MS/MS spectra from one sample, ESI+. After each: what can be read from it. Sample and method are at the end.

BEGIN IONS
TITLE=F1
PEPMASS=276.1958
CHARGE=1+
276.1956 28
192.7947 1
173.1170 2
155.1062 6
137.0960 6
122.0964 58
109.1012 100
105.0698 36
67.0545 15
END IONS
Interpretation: Likely formula C17H25NO2 ([M+H]+, ion C17H26NO2+). (p = 0.93). RT = 4.8 min.
Structure candidates for C17H25NO2 [M+H]+, most likely first: CC(=O)CCCCCCC(=O)NCCc1ccccc1 (in silico) 0.14 | O=C(NCCc1ccccc1)C1CCCCC1CCO 0.06 | not listed 0.80
Assigned peaks: 67.0545 C5H7+ | 105.0698 C8H9+ | 109.1012 C8H13+ | 122.0964 C8H12N+ | 137.0960 C9H13O+ | 155.1062 C9H15O2+ | 276.1956 C17H26NO2+ precursor

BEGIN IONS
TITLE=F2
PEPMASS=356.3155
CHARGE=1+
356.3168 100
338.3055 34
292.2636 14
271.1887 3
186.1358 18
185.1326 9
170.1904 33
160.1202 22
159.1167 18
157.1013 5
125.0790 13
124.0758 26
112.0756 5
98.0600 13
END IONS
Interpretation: The ion is C21H42NO3+. (p = 0.98). RT = 4.9 min.
Structure candidates, most likely first: Glycidyl oleate, CCCCCCCCC=CCCCCCCCC(=O)OCC1CO1 as [M+NH4]+ 0.07 | Serinolamide C, CCCCCCCCCCCCCC=C(C)C(=O)NC(CO)COC as [M+H]+ 0.05 | N-(2,3-dihydroxypropyl)octadec-9-enamide, CCCCCCCCC=CCCCCCCCC(=O)NCC(O)CO as [M+H]+ 0.03 | not listed 0.85
Assigned peaks: 98.0600 C5H8NO+ | 112.0756 C6H10NO+ | 124.0758 C7H10NO+ | 157.1013 C12H13+ | 159.1167 C12H15+ | 170.1904 C11H24N+ | 185.1326 C14H17+ | 292.2636 C19H34NO+ loss of C2H8O2 | 338.3055 C21H40NO2+ loss of H2O | 356.3168 C21H42NO3+ precursor

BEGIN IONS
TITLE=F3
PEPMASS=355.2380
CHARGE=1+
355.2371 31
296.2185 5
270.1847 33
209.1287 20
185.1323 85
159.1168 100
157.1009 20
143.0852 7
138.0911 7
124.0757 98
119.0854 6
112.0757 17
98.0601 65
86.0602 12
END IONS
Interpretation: Best ion formula, uncertain: C22H31N2O2+. (p = 0.77). RT = 4.9 min.
Assigned peaks: 86.0602 C4H8NO+ | 98.0601 C5H8NO+ | 112.0757 C6H10NO+ | 119.0854 C9H11+ | 124.0757 C7H10NO+ | 138.0911 C8H12NO+ | 143.0852 C11H11+ | 157.1009 C12H13+ | 159.1168 C12H15+ | 185.1323 C14H17+ | 209.1287 C11H17N2O2+ | 270.1847 C18H24NO+ loss of C4H7NO | 355.2371 C22H31N2O2+ precursor

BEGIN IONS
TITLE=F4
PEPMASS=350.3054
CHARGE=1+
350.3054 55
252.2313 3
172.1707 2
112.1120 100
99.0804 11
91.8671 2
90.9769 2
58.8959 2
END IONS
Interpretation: The ion is C22H40NO2+. (p = 1.00). RT = 4.8 min.
Assigned peaks: 99.0804 C6H11O+ | 112.1120 C7H14N+ | 350.3054 C22H40NO2+ precursor

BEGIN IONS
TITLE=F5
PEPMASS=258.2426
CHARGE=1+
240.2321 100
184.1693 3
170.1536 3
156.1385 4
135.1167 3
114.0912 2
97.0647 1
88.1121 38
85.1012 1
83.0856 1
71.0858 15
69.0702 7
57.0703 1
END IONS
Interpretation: Likely formula C15H31NO2 ([M+H]+, ion C15H32NO2+). (p = 1.00). RT = 4.9 min.
Structure candidates for C15H31NO2 [M+H]+, most likely first: 3-hydroxydecanoyl amylamine, CCCCCCCC(O)CC(=O)NCCCCC 0.27 | not listed 0.73
Assigned peaks: 69.0702 C5H9+ | 71.0858 C5H11+ | 88.1121 C5H14N+ | 156.1385 C9H18NO+ | 240.2321 C15H30NO+ loss of H2O

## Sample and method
Source given for the study: environmental samples
Instrument: Q Exactive
This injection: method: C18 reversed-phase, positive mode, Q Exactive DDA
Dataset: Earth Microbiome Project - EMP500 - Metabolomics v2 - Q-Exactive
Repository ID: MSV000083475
